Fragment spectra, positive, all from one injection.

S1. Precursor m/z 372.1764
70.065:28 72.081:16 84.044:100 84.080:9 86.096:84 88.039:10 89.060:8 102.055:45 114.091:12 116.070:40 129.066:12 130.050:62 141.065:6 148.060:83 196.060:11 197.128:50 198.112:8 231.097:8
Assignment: C16H26N3O7+; most likely C16H25N3O7 as [M+H]+. No structure assigned. Class: Polypeptides. Retention time: 3.0 min.
Ranked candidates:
CC(C)CC(NC(=O)C1CCC(=O)N1)C(=O)NC(CCC(=O)O)C(=O)O as [M+H]+ (in silico), p=15%
Glu-Leu-Glu, CC(C)CC(NC(=O)C(N)CCC(=O)O)C(=O)NC(CCC(=O)O)C(=O)O as [M+H-H2O]+, p=10%
none of these, p=75%
Peak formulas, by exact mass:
231.097 C9H15N2O5+
198.112 C10H16NO3+
197.128 C10H17N2O2+
196.060 C9H10NO4+
148.060 C5H10NO4+
141.065 C6H9N2O2+
130.050 C5H8NO3+
129.066 C5H9N2O2+
116.070 C5H10NO2+
114.091 C6H12NO+
102.055 C4H8NO2+
89.060 C4H9O2+
88.039 C3H6NO2+
86.096 C5H12N+
84.080 C5H10N+
84.044 C4H6NO+
72.081 C4H10N+
70.065 C4H8N+

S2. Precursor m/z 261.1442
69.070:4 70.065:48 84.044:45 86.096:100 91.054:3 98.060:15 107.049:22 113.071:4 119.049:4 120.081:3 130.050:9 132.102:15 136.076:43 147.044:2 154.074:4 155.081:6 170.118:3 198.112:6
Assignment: The ion is C11H21N2O5+. Class: Carboxylic acids and derivatives. Retention time: 2.8 min.
Peak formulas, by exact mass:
198.112 C10H16NO3+ (loss of CH5NO2)
155.081 C7H11N2O2+
136.076 C8H10NO+
132.102 C6H14NO2+
130.050 C5H8NO3+
113.071 C5H9N2O+
107.049 C7H7O+
98.060 C5H8NO+
86.096 C5H12N+
84.044 C4H6NO+
70.065 C4H8N+

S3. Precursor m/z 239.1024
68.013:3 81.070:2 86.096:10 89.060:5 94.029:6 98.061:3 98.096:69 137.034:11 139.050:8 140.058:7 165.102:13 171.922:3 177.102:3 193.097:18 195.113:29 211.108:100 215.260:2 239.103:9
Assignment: C11H15N2O4+; most likely C11H14N2O4 as [M+H]+. No structure assigned. Retention time: 3.3 min.
Peak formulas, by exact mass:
239.103 C11H15N2O4+ precursor
211.108 C10H15N2O3+ (loss of CO)
195.113 C10H15N2O2+ (loss of CO2)
193.097 C10H13N2O2+ (loss of CH2O2)
165.102 C9H13N2O+ (loss of C2H2O3)
139.050 C6H7N2O2+
137.034 C6H5N2O2+
98.096 C6H12N+
94.029 C5H4NO+
89.060 C4H9O2+
86.096 C5H12N+

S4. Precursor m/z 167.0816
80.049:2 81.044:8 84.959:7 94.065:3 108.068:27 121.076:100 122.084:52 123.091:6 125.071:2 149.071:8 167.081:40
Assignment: C8H11N2O2+; most likely C8H10N2O2 as [M+H]+. No structure assigned. Retention time: 2.8 min.
Peak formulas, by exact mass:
167.081 C8H11N2O2+ precursor
149.071 C8H9N2O+ (loss of H2O)
123.091 C7H11N2+ (loss of CO2)
122.084 C7H10N2+•
121.076 C7H9N2+ (loss of CH2O2)
108.068 C6H8N2+•
81.044 C4H5N2+ (loss of C4H6O2)

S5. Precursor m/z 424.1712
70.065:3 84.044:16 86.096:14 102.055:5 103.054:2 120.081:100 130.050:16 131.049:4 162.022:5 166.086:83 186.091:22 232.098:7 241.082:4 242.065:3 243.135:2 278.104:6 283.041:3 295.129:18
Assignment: C19H26N3O8+; most likely C19H25N3O8 as [M+H]+. No structure assigned. Class: Carboxylic acids and derivatives. Retention time: 3.2 min.
Ranked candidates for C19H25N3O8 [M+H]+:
NC(CCC(=O)NC(CCC(=O)NC(Cc1ccccc1)C(=O)O)C(=O)O)C(=O)O (in silico), p=17%
NC(CCC(=O)NC(CCC(=O)O)C(=O)NC(Cc1ccccc1)C(=O)O)C(=O)O (in silico), p=3%
none of these, p=80%
Peak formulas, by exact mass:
295.129 C14H19N2O5+
186.091 C12H12NO+
166.086 C9H12NO2+
131.049 C9H7O+
130.050 C5H8NO3+
120.081 C8H10N+
102.055 C4H8NO2+
86.096 C5H12N+
84.044 C4H6NO+

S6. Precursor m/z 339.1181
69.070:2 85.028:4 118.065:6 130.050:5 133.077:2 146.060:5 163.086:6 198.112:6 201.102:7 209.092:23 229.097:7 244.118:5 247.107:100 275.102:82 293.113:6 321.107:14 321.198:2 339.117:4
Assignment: C15H19N2O7+; most likely C15H18N2O7 as [M+H]+. No structure assigned. Class: Carboxylic acids and derivatives. Retention time: 3.1 min.
Peak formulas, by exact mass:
339.117 C15H19N2O7+ precursor
321.107 C15H17N2O6+ (loss of H2O)
293.113 C14H17N2O5+ (loss of CH2O2)
275.102 C14H15N2O4+ (loss of CH2O2 + H2O)
247.107 C13H15N2O3+ (loss of C2H4O4)
229.097 C13H13N2O2+
209.092 C10H13N2O3+
201.102 C12H13N2O+
198.112 C10H16NO3+
163.086 C9H11N2O+
146.060 C9H8NO+
130.050 C5H8NO3+
118.065 C8H8N+
85.028 C4H5O2+

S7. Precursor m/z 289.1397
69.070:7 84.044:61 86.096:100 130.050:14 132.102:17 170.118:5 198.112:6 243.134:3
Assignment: C12H21N2O6+; most likely C12H20N2O6 as [M+H]+. No structure assigned. Class: Carboxylic acids and derivatives. Retention time: 3.4 min.
Peak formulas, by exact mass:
198.112 C10H16NO3+ (loss of C2H5NO3)
170.118 C9H16NO2+
132.102 C6H14NO2+
130.050 C5H8NO3+
86.096 C5H12N+
84.044 C4H6NO+
69.070 C5H9+

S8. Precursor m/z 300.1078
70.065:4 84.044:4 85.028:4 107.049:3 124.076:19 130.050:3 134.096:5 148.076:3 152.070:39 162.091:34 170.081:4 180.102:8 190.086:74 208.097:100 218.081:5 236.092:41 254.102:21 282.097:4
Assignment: C13H18NO7+; most likely C13H17NO7 as [M+H]+. No structure assigned. Class: Carboxylic acids and derivatives. Retention time: 2.8 min.
Peak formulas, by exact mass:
254.102 C12H16NO5+ (loss of CH2O2)
236.092 C12H14NO4+ (loss of CH2O2 + H2O)
218.081 C12H12NO3+ (loss of CH6O4)
208.097 C11H14NO3+ (loss of C2H4O4)
190.086 C11H12NO2+
180.102 C10H14NO2+
170.081 C8H12NO3+
162.091 C10H12NO+
152.070 C8H10NO2+
134.096 C9H12N+
124.076 C7H10NO+
84.044 C4H6NO+
70.065 C4H8N+

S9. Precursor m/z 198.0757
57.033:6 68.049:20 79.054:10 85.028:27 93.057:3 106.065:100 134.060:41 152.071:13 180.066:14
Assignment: C9H12NO4+; most likely C9H11NO4 as [M+H]+. No structure assigned. Retention time: 3.1 min.
Ranked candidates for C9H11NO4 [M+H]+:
2-pyrrol-1-ylpentanedioic acid, O=C(O)CCC(C(=O)O)n1cccc1, p=14%
none of these, p=86%
Peak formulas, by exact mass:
180.066 C9H10NO3+ (loss of H2O)
152.071 C8H10NO2+ (loss of CH2O2)
134.060 C8H8NO+ (loss of CH2O2 + H2O)
106.065 C7H8N+ (loss of C2H4O4)
85.028 C4H5O2+
79.054 C6H7+
68.049 C4H6N+
57.033 C3H5O+

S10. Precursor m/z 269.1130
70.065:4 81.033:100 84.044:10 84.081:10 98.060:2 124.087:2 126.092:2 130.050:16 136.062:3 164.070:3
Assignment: C12H17N2O5+; most likely C12H16N2O5 as [M+H]+. No structure assigned. Class: Carboxylic acids and derivatives. Retention time: 2.9 min.
Ranked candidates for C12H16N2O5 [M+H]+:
CC(=O)NC(CCC(=O)NCc1ccco1)C(=O)O (in silico), p=23%
none of these, p=77%
Peak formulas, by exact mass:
130.050 C5H8NO3+
84.081 C5H10N+
84.044 C4H6NO+
81.033 C5H5O+

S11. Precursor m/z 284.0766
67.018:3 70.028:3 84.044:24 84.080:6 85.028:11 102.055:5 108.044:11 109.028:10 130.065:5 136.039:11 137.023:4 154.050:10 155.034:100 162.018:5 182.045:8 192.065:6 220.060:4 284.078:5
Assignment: C12H14NO7+; most likely C12H13NO7 as [M+H]+. No structure assigned. Class: Carboxylic acids and derivatives. Retention time: 2.7 min.
Peak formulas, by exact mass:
284.078 C12H14NO7+ precursor
192.065 C10H10NO3+ (loss of C2H4O4)
182.045 C8H8NO4+
155.034 C7H7O4+
154.050 C7H8NO3+
137.023 C7H5O3+
136.039 C7H6NO2+
130.065 C9H8N+
109.028 C6H5O2+
108.044 C6H6NO+
102.055 C4H8NO2+
85.028 C4H5O2+
84.080 C5H10N+
84.044 C4H6NO+

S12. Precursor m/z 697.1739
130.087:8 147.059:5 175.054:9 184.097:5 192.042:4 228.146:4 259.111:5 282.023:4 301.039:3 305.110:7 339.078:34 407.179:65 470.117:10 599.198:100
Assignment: Not annotated. Retention time: 2.8 min.

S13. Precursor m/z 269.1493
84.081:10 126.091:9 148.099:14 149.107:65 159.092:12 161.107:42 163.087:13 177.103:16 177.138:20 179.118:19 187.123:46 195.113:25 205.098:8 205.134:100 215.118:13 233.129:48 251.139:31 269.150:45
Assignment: C13H21N2O4+; most likely C13H20N2O4 as [M+H]+. No structure assigned. Retention time: 3.0 min.
Peak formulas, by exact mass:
269.150 C13H21N2O4+ precursor
251.139 C13H19N2O3+ (loss of H2O)
233.129 C13H17N2O2+ (loss of 2 H2O)
215.118 C13H15N2O+ (loss of 3 H2O)
205.134 C12H17N2O+ (loss of CH2O2 + H2O)
195.113 C10H15N2O2+ (loss of C3H6O2)
187.123 C12H15N2+ (loss of CH6O4)
179.118 C10H15N2O+ (loss of C3H6O3)
177.138 C11H17N2+ (loss of C2H4O4)
177.103 C10H13N2O+ (loss of C3H8O3)
163.087 C9H11N2O+
161.107 C10H13N2+
159.092 C10H11N2+
149.107 C9H13N2+
148.099 C9H12N2+•
126.091 C7H12NO+
84.081 C5H10N+

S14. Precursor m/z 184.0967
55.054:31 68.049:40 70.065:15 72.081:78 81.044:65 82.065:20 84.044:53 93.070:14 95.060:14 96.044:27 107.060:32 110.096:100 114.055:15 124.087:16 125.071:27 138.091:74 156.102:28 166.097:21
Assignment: The ion is C9H14NO3+. Retention time: 2.8 min.
Peak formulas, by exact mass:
156.102 C8H14NO2+ (loss of CO)
138.091 C8H12NO+ (loss of CH2O2)
114.055 C5H8NO2+ (loss of C4H6O)
110.096 C7H12N+ (loss of C2H2O3)
96.044 C5H6NO+ (loss of C4H8O2)
93.070 C7H9+ (loss of C2H5NO3)
84.044 C4H6NO+
82.065 C5H8N+
72.081 C4H10N+
70.065 C4H8N+
68.049 C4H6N+
55.054 C4H7+

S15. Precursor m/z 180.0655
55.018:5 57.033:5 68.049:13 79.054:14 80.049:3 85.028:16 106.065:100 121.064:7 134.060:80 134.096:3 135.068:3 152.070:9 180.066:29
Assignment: The ion is C9H10NO3+. Retention time: 3.1 min.
Ranked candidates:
2-pyrrol-1-ylpentanedioic acid, O=C(O)CCC(C(=O)O)n1cccc1 as [M+H-H2O]+, p=21%
8-oxo-6,7-dihydro-5H-indolizine-5-carboxylic acid, O=C1CCC(C(=O)O)n2cccc21 as [M+H]+, p=3%
none of these, p=76%
Peak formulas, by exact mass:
180.066 C9H10NO3+ precursor
152.070 C8H10NO2+ (loss of CO)
134.060 C8H8NO+ (loss of CH2O2)
121.064 C8H9O+ (loss of CHNO2)
106.065 C7H8N+ (loss of C2H2O3)
85.028 C4H5O2+ (loss of C5H5NO)
79.054 C6H7+
68.049 C4H6N+
57.033 C3H5O+
55.018 C3H3O+

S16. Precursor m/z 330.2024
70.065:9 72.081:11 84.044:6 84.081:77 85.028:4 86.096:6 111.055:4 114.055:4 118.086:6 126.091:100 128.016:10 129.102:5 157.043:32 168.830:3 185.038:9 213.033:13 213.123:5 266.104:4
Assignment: C15H28N3O5+; most likely C15H27N3O5 as [M+H]+. No structure assigned. Class: Carboxylic acids and derivatives. Retention time: 3.0 min.
Ranked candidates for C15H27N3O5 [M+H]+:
CC(=O)NCCCCC(NC(C)=O)C(=O)NC(C(=O)O)C(C)C (in silico), p=14%
none of these, p=86%
Peak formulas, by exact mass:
213.123 C10H17N2O3+
129.102 C6H13N2O+
126.091 C7H12NO+
118.086 C5H12NO2+
111.055 C5H7N2O+
86.096 C5H12N+
85.028 C4H5O2+
84.081 C5H10N+
84.044 C4H6NO+
72.081 C4H10N+
70.065 C4H8N+

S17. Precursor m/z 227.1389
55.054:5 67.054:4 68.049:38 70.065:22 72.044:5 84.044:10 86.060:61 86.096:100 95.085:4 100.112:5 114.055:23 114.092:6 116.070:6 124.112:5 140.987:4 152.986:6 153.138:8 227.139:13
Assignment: Tentative: cyclo(L-Leu-L-4-Hyp) (C11H18N2O3, [M+H]+), CC(C)CC1NC(=O)C2CC(O)CN2C1=O, or a close isomer. Belongs to Carboxylic acids and derivatives. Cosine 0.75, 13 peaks. Retention time: 3.2 min.
Peak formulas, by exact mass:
227.139 C11H19N2O3+ precursor
153.138 C9H17N2+ (loss of C2H2O3)
124.112 C8H14N+
114.092 C6H12NO+
114.055 C5H8NO2+
86.096 C5H12N+
86.060 C4H8NO+
72.044 C3H6NO+
70.065 C4H8N+
68.049 C4H6N+
67.054 C5H7+

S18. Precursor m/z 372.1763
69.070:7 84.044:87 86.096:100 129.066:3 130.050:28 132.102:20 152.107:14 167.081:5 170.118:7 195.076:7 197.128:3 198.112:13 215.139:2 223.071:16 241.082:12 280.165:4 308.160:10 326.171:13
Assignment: The ion is C16H26N3O7+. Class: Carboxylic acids and derivatives. Retention time: 3.4 min.
Peak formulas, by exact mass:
326.171 C15H24N3O5+ (loss of CH2O2)
308.160 C15H22N3O4+ (loss of CH2O2 + H2O)
241.082 C10H13N2O5+
223.071 C10H11N2O4+
198.112 C10H16NO3+
195.076 C9H11N2O3+
170.118 C9H16NO2+
167.081 C8H11N2O2+
152.107 C9H14NO+
132.102 C6H14NO2+
130.050 C5H8NO3+
86.096 C5H12N+
84.044 C4H6NO+
69.070 C5H9+

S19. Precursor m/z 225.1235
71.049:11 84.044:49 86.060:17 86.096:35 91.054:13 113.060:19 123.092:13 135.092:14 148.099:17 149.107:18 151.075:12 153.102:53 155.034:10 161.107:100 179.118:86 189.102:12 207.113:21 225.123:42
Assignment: C11H17N2O3+; most likely C11H16N2O3 as [M+H]+. No structure assigned. Retention time: 3.0 min.
Peak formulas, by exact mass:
225.123 C11H17N2O3+ precursor
207.113 C11H15N2O2+ (loss of H2O)
189.102 C11H13N2O+ (loss of 2 H2O)
179.118 C10H15N2O+ (loss of CH2O2)
161.107 C10H13N2+ (loss of CH2O2 + H2O)
153.102 C8H13N2O+ (loss of C3H4O2)
151.075 C9H11O2+ (loss of C2H6N2O)
149.107 C9H13N2+ (loss of C2H4O3)
148.099 C9H12N2+•
135.092 C8H11N2+ (loss of C3H6O3)
123.092 C7H11N2+
113.060 C6H9O2+
91.054 C7H7+
86.096 C5H12N+
86.060 C4H8NO+
84.044 C4H6NO+
71.049 C4H7O+

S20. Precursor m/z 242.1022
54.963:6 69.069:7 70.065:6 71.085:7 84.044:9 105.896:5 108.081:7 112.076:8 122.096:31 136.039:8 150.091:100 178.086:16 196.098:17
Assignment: C11H16NO5+; most likely C11H15NO5 as [M+H]+. No structure assigned. Class: Carboxylic acids and derivatives. Retention time: 3.0 min.
Ranked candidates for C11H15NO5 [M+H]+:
2-(4-ethenyl-2-oxopyrrolidin-1-yl)pentanedioic acid, C=CC1CC(=O)N(C(CCC(=O)O)C(=O)O)C1, p=14%
O=C(O)C1CCC(=O)N1C1(C(=O)O)CCCC1 (in silico), p=6%
none of these, p=80%
Peak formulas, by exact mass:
178.086 C10H12NO2+ (loss of CH2O2 + H2O)
150.091 C9H12NO+ (loss of C2H4O4)
136.039 C7H6NO2+
122.096 C8H12N+
112.076 C6H10NO+
108.081 C7H10N+
84.044 C4H6NO+
71.085 C5H11+
70.065 C4H8N+
69.069 C5H9+

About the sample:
Species: Amycolatopsis japonicum
Acquired on: Orbitrap ID-X
Preparation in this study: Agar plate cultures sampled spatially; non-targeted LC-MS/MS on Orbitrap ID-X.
Setting: agar plate
Dataset: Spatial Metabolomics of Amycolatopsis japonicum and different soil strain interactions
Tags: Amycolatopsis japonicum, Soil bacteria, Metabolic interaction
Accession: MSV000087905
